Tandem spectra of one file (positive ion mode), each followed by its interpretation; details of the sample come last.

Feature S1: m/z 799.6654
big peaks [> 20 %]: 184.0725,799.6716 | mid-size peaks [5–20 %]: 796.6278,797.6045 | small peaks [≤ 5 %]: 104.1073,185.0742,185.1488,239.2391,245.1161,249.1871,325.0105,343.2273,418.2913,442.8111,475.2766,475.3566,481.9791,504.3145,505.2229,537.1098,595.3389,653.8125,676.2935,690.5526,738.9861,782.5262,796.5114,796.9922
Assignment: [M+H]+ of SM 41:2;O2, C46H91N2O6P (rule-based lipid annotation). Retention 5.1 min.

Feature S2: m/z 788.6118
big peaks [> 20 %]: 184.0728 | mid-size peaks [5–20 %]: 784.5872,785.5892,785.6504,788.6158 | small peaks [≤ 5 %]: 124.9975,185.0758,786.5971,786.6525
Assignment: C44H87NO8P+; most likely C44H86NO8P as [M+H]+. No structure assigned. Likely class: Glycerophospholipids. Estimated probability 0.96. Retention 5.2 min.

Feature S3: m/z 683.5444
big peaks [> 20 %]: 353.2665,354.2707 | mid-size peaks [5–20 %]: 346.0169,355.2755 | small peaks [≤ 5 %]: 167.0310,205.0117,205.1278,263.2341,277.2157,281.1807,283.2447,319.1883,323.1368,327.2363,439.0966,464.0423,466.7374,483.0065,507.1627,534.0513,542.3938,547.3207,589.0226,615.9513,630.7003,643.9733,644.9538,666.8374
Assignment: Ion formula C38H76NaO8+; adduct and structure open. Estimated probability 0.92. Retention 5.2 min.

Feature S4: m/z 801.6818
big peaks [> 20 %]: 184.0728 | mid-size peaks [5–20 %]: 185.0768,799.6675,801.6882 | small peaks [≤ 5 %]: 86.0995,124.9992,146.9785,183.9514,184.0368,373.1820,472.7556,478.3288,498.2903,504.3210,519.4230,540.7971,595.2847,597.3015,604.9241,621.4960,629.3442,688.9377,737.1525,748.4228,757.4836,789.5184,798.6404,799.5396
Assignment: Fragments are those of a sphingomyelin. Mass fits SM 41:1;O2, C46H93N2O6P, as [M+H]+. Retention 5.5 min.

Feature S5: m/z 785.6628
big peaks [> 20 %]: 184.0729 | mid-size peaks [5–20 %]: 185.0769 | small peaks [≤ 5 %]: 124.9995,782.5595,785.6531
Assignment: [M+H]+ of SM 40:2;O2, C45H89N2O6P. Estimated probability 0.92. Retention 5.5 min.

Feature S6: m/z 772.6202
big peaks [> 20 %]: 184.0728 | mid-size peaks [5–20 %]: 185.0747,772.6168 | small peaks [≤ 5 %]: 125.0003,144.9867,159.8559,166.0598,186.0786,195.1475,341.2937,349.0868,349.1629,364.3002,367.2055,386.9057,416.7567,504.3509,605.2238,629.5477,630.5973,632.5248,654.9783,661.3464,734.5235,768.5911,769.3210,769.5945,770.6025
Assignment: [M+H]+ of PC O-36:2, C44H86NO7P (rule-based lipid annotation). Retention 5.6 min.

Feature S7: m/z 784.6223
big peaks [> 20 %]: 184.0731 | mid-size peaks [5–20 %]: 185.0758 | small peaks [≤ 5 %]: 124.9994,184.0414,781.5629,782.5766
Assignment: Level 4: C45H87NO7P+. Retention 5.6 min.

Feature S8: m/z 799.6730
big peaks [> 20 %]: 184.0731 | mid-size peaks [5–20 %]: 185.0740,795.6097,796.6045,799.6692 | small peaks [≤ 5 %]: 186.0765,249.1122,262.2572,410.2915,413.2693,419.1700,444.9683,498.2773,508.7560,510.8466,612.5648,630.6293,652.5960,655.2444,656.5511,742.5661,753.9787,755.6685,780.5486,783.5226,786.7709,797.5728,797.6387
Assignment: Level 3: SM 41:2;O2 | C46H91N2O6P | [M+H]+. Retention 5.9 min.

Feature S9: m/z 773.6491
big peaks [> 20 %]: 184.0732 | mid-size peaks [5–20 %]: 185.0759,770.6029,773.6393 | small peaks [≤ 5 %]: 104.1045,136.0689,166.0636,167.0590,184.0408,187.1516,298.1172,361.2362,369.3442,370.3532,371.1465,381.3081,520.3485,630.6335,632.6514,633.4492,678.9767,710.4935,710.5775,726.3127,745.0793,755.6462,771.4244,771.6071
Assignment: Level 3: SM 39:1;O2 | C44H89N2O6P | [M+H]+. Retention 5.9 min.

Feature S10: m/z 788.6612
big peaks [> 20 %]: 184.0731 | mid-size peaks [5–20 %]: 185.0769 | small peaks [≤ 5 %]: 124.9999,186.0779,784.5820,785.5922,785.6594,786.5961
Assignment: C45H91NO7P+; most likely C45H90NO7P as [M+H]+. No structure assigned. Likely class: Glycerophospholipids. Estimated probability 0.99. Retention 6.0 min.

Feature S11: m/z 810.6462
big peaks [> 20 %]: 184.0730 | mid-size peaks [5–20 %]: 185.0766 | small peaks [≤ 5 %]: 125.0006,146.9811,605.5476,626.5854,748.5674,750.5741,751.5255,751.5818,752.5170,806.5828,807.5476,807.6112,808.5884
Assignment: Ion formula C47H89NO7P+; adduct and structure open. Likely class: Glycerophospholipids. Estimated probability 0.98. Retention 6.1 min.

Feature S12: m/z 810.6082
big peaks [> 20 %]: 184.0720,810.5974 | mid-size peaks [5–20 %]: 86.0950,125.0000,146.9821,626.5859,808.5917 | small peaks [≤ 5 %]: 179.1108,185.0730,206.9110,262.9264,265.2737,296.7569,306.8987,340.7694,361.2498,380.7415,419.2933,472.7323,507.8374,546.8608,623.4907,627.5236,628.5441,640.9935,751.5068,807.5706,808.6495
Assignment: Ion formula C44H86NNaO8P+; adduct and structure open. Likely class: Glycerophospholipids. Another ion of the same compound would help confirm this. Estimated probability 0.92. Retention 7.4 min.

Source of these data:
Species: Homo sapiens
Acquired on: maXis
Preparation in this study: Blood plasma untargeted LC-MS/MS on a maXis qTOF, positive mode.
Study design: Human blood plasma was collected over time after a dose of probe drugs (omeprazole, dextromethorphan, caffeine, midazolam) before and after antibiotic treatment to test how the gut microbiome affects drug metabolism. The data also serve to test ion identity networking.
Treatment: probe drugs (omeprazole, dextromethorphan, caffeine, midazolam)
Time: 000 min after dosing
Material: blood plasma
Clinical group: before antibiotics
Method: LC-MS/MS positive mode maXis
Dataset: INN - Drug Metabolism Blood
Keywords: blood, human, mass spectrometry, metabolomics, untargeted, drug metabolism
